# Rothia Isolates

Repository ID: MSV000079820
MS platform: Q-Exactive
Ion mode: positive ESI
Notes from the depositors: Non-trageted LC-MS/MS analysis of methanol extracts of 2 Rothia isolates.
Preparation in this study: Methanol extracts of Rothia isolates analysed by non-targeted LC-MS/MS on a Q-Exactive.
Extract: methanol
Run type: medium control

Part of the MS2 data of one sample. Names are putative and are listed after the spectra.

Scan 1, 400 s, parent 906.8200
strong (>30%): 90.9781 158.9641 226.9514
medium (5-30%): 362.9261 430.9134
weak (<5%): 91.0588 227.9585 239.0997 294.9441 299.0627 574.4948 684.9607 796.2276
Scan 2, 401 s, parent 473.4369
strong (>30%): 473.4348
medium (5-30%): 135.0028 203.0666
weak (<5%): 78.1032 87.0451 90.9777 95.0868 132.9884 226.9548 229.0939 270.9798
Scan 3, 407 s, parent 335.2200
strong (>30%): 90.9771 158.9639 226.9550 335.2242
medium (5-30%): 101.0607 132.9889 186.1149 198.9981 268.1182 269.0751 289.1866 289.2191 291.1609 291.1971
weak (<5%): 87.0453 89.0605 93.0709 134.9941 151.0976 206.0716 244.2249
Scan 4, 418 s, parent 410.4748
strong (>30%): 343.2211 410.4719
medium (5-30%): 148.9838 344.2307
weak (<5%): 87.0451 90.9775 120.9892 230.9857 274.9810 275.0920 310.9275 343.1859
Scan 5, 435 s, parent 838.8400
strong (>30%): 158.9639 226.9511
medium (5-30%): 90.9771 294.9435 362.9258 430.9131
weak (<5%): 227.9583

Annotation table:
1 (906.8200): No annotation.
2 (473.4369): No confident match or formula.
3 (335.2200): No annotation.
4 (410.4748): No annotation.
5 (838.8400): No annotation.
